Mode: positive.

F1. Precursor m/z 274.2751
57.070, 0.13 "C4H9+"
58.065, 1.00 "C3H8N+"
62.060, 0.40 "C2H8NO+"
69.070, 0.20 "C5H9+"
71.086, 0.08 "C5H11+"
80.926, 0.05
83.085, 0.14 "C6H11+"
91.054, 0.07
97.101, 0.08 "C7H13+"
196.111, 0.08
256.262, 0.08
274.275, 0.40 "precursor"
Interpretation: Likely formula C16H35NO2 ([M+H]+, ion C16H36NO2+). Retention 7.8 min.
Structure candidates for C16H35NO2 [M+H]+, most likely first: 2-hydroxy-N,N-dimethyltetradecan-1-amine oxide, CCCCCCCCCCCCC(O)C[N+](C)(C)[O-]: 10% | 14-hydroxy-N,N-dimethyltetradecan-1-amine oxide, C[N+](C)([O-])CCCCCCCCCCCCCCO: 10% | none of these: 80%

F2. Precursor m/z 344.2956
89.060, 0.03
91.055, 1.00 "C7H7+"
102.077, 0.02
165.139, 0.03
180.176, 0.10
223.177, 0.03
252.235, 0.25
344.299, 0.31 "precursor"
Interpretation: Composition C23H38NO+; not identified further. Another ion of the same compound would help confirm this. Retention 7.9 min.

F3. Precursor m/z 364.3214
71.049, 0.27 "C4H7O+"
72.081, 0.11 "C4H10N+"
81.070, 0.10 "C6H9+"
91.054, 1.00 "C7H7+"
95.085, 0.17 "C7H11+"
107.049, 0.06 "C7H7O+"
109.101, 0.11 "C8H13+"
128.912, 0.05
136.112, 0.23 "C9H14N+"
256.264, 0.15 "C16H34NO+"
364.323, 0.90 "precursor"
Interpretation: Likely formula C23H42NO2 ([M]+, ion C23H42NO2+). Class: Benzene and substituted derivatives. Retention 7.9 min.

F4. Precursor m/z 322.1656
74.024, 0.10 "C2H4NO2+"
107.049, 0.04
121.029, 0.24 "C7H5O2+"
122.060, 0.11 "C7H8NO+"
128.071, 0.02
130.086, 0.02
134.060, 0.25 "C8H8NO+"
150.055, 1.00 "C8H8NO2+"
152.071, 0.15 "C8H10NO2+"
178.051, 0.02
204.102, 0.06 "C12H14NO2+"
248.092, 0.13 "C13H14NO4+ (loss of C4H10O)"
252.123, 0.16 "C13H18NO4+ (loss of C4H6O)"
Interpretation: Composition C17H24NO5+; not identified further. Retention 7.9 min.

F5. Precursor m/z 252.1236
57.070, 0.07 "C4H9+"
58.029, 0.11 "C2H4NO+"
74.024, 0.13 "C2H4NO2+"
95.049, 0.09 "C6H7O+"
95.085, 0.02
106.065, 0.05 "C7H8N+"
107.049, 0.10 "C7H7O+"
121.028, 0.09 "C7H5O2+"
122.060, 0.43 "C7H8NO+"
133.028, 0.02
134.060, 0.46 "C8H8NO+"
150.055, 1.00 "C8H8NO2+"
152.071, 0.14 "C8H10NO2+"
Interpretation: Composition C13H18NO4+; not identified further. May be an in-source fragment of F4. Retention 7.9 min.

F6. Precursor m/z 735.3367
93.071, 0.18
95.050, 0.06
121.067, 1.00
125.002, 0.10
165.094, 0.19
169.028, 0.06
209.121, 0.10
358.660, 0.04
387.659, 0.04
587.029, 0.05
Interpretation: Not annotated. Retention 8.0 min.

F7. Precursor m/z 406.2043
91.054, 0.37 "C7H7+"
94.065, 0.10 "C6H8N+"
119.060, 0.13 "C7H7N2+"
130.147, 0.04
172.170, 0.04
195.092, 0.11 "C13H11N2+"
212.119, 1.00 "C13H14N3+"
212.141, 0.06
253.964, 0.04
313.146, 0.04
314.270, 0.06
406.205, 0.06 "precursor"
Interpretation: Composition C26H24N5+; not identified further. Class: Benzene and substituted derivatives. Retention 8.1 min.

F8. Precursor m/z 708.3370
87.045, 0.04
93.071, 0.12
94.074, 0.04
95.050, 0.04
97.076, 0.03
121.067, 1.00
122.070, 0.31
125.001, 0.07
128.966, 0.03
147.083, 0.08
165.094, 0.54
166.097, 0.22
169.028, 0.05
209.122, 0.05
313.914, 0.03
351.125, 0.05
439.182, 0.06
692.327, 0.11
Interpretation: Unassigned. Retention 8.1 min.

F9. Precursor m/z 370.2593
69.070, 0.04 "C5H9+"
71.049, 0.03
81.033, 0.03
83.049, 0.03
83.085, 0.02
84.044, 0.04 "C4H6NO+"
91.054, 0.04 "C7H7+"
96.044, 0.34 "C5H6NO+"
97.028, 0.03
98.060, 0.05 "C5H8NO+"
99.044, 0.05 "C5H7O2+"
101.023, 0.03
109.028, 0.07 "C6H5O2+"
126.055, 0.29 "C6H8NO2+"
127.039, 0.03
144.066, 1.00 "C6H10NO3+"
304.229, 0.03
322.239, 0.09
Interpretation: Composition C20H36NO5+; not identified further. Retention 8.2 min.

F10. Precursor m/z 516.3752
71.085, 0.10 "C5H11+"
73.029, 0.05 "C3H5O2+"
87.044, 0.14 "C4H7O2+"
89.060, 1.00 "C4H9O2+"
89.086, 0.04
101.060, 0.12 "C5H9O2+"
131.071, 0.05 "C6H11O3+"
133.086, 0.80 "C6H13O3+"
149.082, 0.05 "C6H13O4+"
177.112, 0.10 "C8H17O4+"
221.138, 0.05 "C10H21O5+"
239.150, 0.14
294.909, 0.04
395.045, 0.04
499.346, 0.06 "C24H51O10+ (loss of NH3)"
Interpretation: Likely formula C24H50O10 ([M+NH4]+, ion C24H54NO10+). Class: Organooxygen compounds. Retention 8.2 min.
Structure candidates for C24H50O10 [M+NH4]+, most likely first: CCCCOCCOCCOCCOCCOCCOCCOCCOCCOCCOCC: 18% | CCCCCCOCCOCCOCCOCCOCCOCCOCCOCCOCCO: 7% | none of these: 75%

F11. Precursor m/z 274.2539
57.070, 0.02
58.065, 0.34 "C3H8N+"
91.054, 1.00 "C7H7+"
110.869, 0.02
182.191, 0.26 "C12H24N+ (loss of C7H8)"
274.254, 0.18 "precursor"
Interpretation: Likely formula C19H32N ([M]+, ion C19H32N+). Class: Benzene and substituted derivatives. Retention 8.3 min.
Structure candidates for C19H32N [M]+, most likely first: benzyl-dec-9-enyl-dimethylazanium, C=CCCCCCCCC[N+](C)(C)Cc1ccccc1: 48% | none of these: 52%

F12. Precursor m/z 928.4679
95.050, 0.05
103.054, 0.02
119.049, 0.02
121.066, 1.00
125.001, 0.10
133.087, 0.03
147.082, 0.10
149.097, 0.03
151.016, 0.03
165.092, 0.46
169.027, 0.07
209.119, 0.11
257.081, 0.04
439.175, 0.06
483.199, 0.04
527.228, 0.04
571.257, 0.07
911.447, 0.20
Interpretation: Not annotated. Retention 8.4 min.

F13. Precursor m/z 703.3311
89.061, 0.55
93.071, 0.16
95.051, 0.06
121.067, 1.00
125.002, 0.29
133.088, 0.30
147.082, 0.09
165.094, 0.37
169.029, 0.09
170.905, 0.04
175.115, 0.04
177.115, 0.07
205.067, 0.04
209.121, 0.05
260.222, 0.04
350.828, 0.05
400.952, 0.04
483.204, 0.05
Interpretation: Not annotated. Retention 8.4 min.

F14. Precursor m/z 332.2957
61.975, 0.04
91.054, 1.00 "C7H7+"
122.096, 0.06 "C8H12N+"
240.233, 0.20 "C15H30NO+ (loss of C7H8)"
240.269, 0.08 "C16H34N+ (loss of C6H4O)"
261.810, 0.04
332.296, 0.20 "precursor"
Interpretation: Likely formula C22H37NO ([M+H]+, ion C22H38NO+). Retention 8.4 min.

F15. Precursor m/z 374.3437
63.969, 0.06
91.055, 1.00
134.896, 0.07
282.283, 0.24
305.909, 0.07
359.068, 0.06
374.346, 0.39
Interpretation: Unassigned. Retention 8.7 min.

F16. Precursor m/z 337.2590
71.069, 0.04
71.085, 0.19 "C5H11+"
75.044, 0.09 "C3H7O2+"
87.044, 0.06 "C4H7O2+"
89.060, 1.00 "C4H9O2+"
91.054, 0.03
99.878, 0.04
101.060, 0.08 "C5H9O2+"
119.071, 0.06 "C5H11O3+"
133.086, 0.53 "C6H13O3+"
151.097, 0.09 "C6H15O4+"
221.942, 0.04
225.135, 0.06
232.872, 0.04
238.041, 0.04
Interpretation: Likely formula C17H36O6 ([M+H]+, ion C17H37O6+). Class: Glycerolipids. Retention 8.7 min.
Structure candidates for C17H36O6 [M+H]+, most likely first: CCCCC(CC)COCC(O)COCCOCCOCCO (in silico): 12% | CCCCCCCCOCC(O)COCCOCCOCCO (in silico): 6% | none of these: 82%

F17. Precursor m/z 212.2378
55.055, 0.13 "C4H7+"
57.070, 0.06 "C4H9+"
58.065, 1.00 "C3H8N+"
62.983, 0.03
69.070, 0.07 "C5H9+"
70.066, 0.24 "C4H8N+"
72.081, 0.05 "C4H10N+"
83.086, 0.05 "C6H11+"
130.063, 0.03
212.239, 0.34 "precursor"
Interpretation: Composition C14H30N+; not identified further. Retention 8.8 min.

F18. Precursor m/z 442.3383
71.086, 0.13 "C5H11+"
75.044, 0.09 "C3H7O2+"
87.044, 0.08 "C4H7O2+"
89.060, 1.00 "C4H9O2+"
101.060, 0.10 "C5H9O2+"
119.070, 0.07 "C5H11O3+"
133.087, 0.64
177.114, 0.06
195.124, 0.06
215.267, 0.04
239.150, 0.09
308.948, 0.04
313.188, 0.08
425.314, 0.04
Interpretation: Likely formula C21H44O8 ([M+NH4]+, ion C21H48NO8+). Class: Glycerolipids. Retention 8.8 min.
Structure candidates for C21H44O8 [M+NH4]+, most likely first: CCCCC(CC)COCC(O)COCCOCCOCCOCCOCCO (in silico): 15% | CCCCCCCCOCC(O)COCCOCCOCCOCCOCCO (in silico): 4% | none of these: 81%

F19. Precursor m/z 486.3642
71.085, 0.15 "C5H11+"
75.044, 0.08 "C3H7O2+"
87.044, 0.10 "C4H7O2+"
89.060, 1.00 "C4H9O2+"
101.060, 0.11 "C5H9O2+"
119.070, 0.06 "C5H11O3+"
133.086, 0.63 "C6H13O3+"
163.097, 0.03
175.097, 0.02
177.112, 0.13 "C8H17O4+"
207.123, 0.02
221.139, 0.03
239.150, 0.05
251.150, 0.02
283.177, 0.09
357.214, 0.09
469.341, 0.04
Interpretation: Likely formula C23H48O9 ([M+NH4]+, ion C23H52NO9+). Class: Glycerolipids. Retention 8.8 min.
Structure candidates for C23H48O9 [M+NH4]+, most likely first: CCCCC(CC)COCC(O)COCCOCCOCCOCCOCCOCCO (in silico): 16% | CCCCCCCCOCC(O)COCCOCCOCCOCCOCCOCCO (in silico): 4% | none of these: 80%

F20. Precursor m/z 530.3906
71.086, 0.10 "C5H11+"
75.044, 0.06 "C3H7O2+"
87.044, 0.10 "C4H7O2+"
89.060, 1.00 "C4H9O2+"
101.060, 0.09 "C5H9O2+"
119.070, 0.04 "C5H11O3+"
131.071, 0.03
133.086, 0.61 "C6H13O3+"
145.086, 0.03
151.148, 0.03
171.101, 0.03
177.113, 0.11 "C8H17O4+"
221.141, 0.03
283.174, 0.03
309.192, 0.03
327.203, 0.06
401.243, 0.03
513.367, 0.07
Interpretation: Likely formula C25H52O10 ([M+NH4]+, ion C25H56NO10+). Class: Glycerolipids. Retention 8.8 min.
Structure candidates for C25H52O10 [M+NH4]+, most likely first: CCCCCCCCOCC(O)COCCOCCOCCOCCOCCOCCOCCO (in silico): 6% | CCCCC(CC)COCC(O)COCCOCCOCCOCCOCCOCCOCCO (in silico): 4% | none of these: 90%

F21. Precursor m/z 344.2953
69.070, 0.20 "C5H9+"
70.073, 0.08
84.081, 0.19 "C5H10N+"
85.065, 0.07 "C5H9O+"
89.060, 0.10
91.054, 0.88 "C7H7+"
111.080, 1.00 "C7H11O+"
209.191, 1.00 "C14H25O+"
219.009, 0.06
252.234, 0.07
344.297, 0.24 "precursor"
Interpretation: Likely formula C23H38NO ([M]+, ion C23H38NO+). Class: Benzene and substituted derivatives. Retention 8.8 min.

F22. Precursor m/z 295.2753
57.070, 0.09 "C4H9+"
67.054, 0.06 "C5H7+"
69.070, 0.06 "C5H9+"
71.049, 0.16 "C4H7O+"
81.070, 0.10 "C6H9+"
83.085, 0.03
85.076, 1.00 "C4H9N2+"
85.101, 0.03
95.085, 0.15 "C7H11+"
109.101, 0.04
211.206, 0.29 "C14H27O+ (loss of C4H8N2)"
295.275, 0.47 "precursor"
Interpretation: Composition C18H35N2O+; not identified further. Retention 8.8 min.

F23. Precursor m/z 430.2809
84.044, 0.03
96.044, 0.04 "C5H6NO+"
98.060, 0.06 "C5H8NO+"
109.028, 0.03
126.055, 0.14 "C6H8NO2+"
138.055, 1.00 "C7H8NO2+"
144.066, 0.19 "C6H10NO3+"
168.066, 0.11 "C8H10NO3+"
186.077, 0.18 "C8H12NO4+"
204.087, 0.03
Interpretation: Composition C22H40NO7+; not identified further. Class: Organooxygen compounds. Retention 8.9 min.
Structure candidates for C22H41NO8 [M+H-H2O]+, most likely first: CCCCCCCCCCCC(O)CC(=O)OC1C(O)C(CO)OC(O)C1NC(C)=O: 9% | none of these: 91%

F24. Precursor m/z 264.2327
57.070, 0.24 "C4H9+"
59.075, 0.04
71.086, 0.07 "C5H11+"
71.972, 0.05
91.054, 0.07 "C7H7+"
95.060, 0.35
96.044, 1.00 "C5H6NO+"
96.064, 0.14
105.919, 0.05
243.838, 0.05
264.233, 0.26 "precursor"
Interpretation: Composition C17H30NO+; not identified further. Retention 8.9 min.
Structure candidates, most likely first: 1-dodecylpyridin-1-ium-3-ol, CCCCCCCCCCCC[n+]1cccc(O)c1 as [M]+: 48% | 2-dodecoxypyridine, CCCCCCCCCCCCOc1ccccn1 as [M+H]+: 12% | 1-dodecylpyridin-2-one, CCCCCCCCCCCCn1ccccc1=O as [M+H]+: 4% | 4-dodecoxypyridine, CCCCCCCCCCCCOc1ccncc1 as [M+H]+: 3% | none of these: 33%

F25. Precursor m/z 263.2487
57.070, 0.17 "C4H9+"
90.974, 0.04
91.054, 0.05 "C7H7+"
95.060, 1.00 "C5H7N2+"
158.978, 0.04
189.899, 0.04
193.059, 0.04
208.102, 0.04
229.026, 0.04
263.249, 0.57 "precursor"
Interpretation: Composition C17H31N2+; not identified further. Retention 9.0 min.
Structure candidates, most likely first: 1-dodecyl-3-ethenylimidazol-1-ium, C=Cn1cc[n+](CCCCCCCCCCCC)c1 as [M]+: 9% | 1-dodecylpyridin-4(1H)-imine, CCCCCCCCCCCCn1ccc(=N)cc1 as [M+H]+: 4% | N-dodecylpyridin-2-amine, CCCCCCCCCCCCNc1ccccn1 as [M+H]+: 4% | none of these: 83%

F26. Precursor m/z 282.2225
57.027, 0.04
57.070, 0.11 "C4H9+"
58.065, 0.16 "C3H8N+"
67.054, 0.05 "C5H7+"
69.911, 0.05
71.085, 0.05 "C5H11+"
91.054, 0.09 "C7H7+"
91.984, 0.04
134.097, 1.00 "C9H12N+"
160.162, 0.05
207.887, 0.09
210.127, 0.05 "C15H16N+ (loss of C5H12)"
211.136, 0.07
217.871, 0.06
282.223, 0.91 "precursor"
Interpretation: Likely formula C20H27N ([M+H]+, ion C20H28N+). Class: Benzene and substituted derivatives. Retention 9.0 min.
Structure candidates for C20H27N [M+H]+, most likely first: DBDPA, CC(C)(C)c1ccc(Nc2ccc(C(C)(C)C)cc2)cc1: 30% | none of these: 70%

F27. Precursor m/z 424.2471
69.070, 0.06 "C5H9+"
89.060, 0.15 "C4H9O2+"
109.101, 0.06 "C8H13+"
133.086, 0.10 "C6H13O3+"
155.011, 0.09 "C3H8O5P+"
239.149, 0.09
252.234, 0.11
283.228, 1.00
Interpretation: Lipid: LPE 14:1 (C19H38NO7P, [M+H]+). The chain is known only by its carbons and double bonds. Retention 9.0 min.

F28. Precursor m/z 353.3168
66.897, 0.06
91.054, 0.10 "C7H7+"
110.989, 0.06
112.076, 0.10 "C6H10NO+"
140.070, 0.08 "C7H10NO2+"
168.102, 1.00 "C9H14NO2+"
333.998, 0.06
353.317, 0.33 "precursor"
Interpretation: Composition C21H41N2O2+; not identified further. Retention 9.0 min.

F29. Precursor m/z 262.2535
57.070, 0.12 "C4H9+"
71.085, 0.02
94.065, 1.00 "C6H8N+"
221.210, 0.02
262.253, 0.46 "precursor"
Interpretation: Likely formula C18H31N ([M+H]+, ion C18H32N+). Retention 9.0 min.
Structure candidates, most likely first: N-dodecylaniline, CCCCCCCCCCCCNc1ccccc1 as [M+H]+: 28% | 1-dodecyl-4-methylpyridin-1-ium, CCCCCCCCCCCC[n+]1ccc(C)cc1 as [M]+: 9% | 1-dodecyl-2-methylpyridin-1-ium, CCCCCCCCCCCC[n+]1ccccc1C as [M]+: 7% | none of these: 56%

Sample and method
Sample origin: Escherichia coli
MS platform: Orbitrap ID-X
Sample: genotype: empty vector control; extract: butanol; method: Orbitrap ID-X LC-MS/MS
Title: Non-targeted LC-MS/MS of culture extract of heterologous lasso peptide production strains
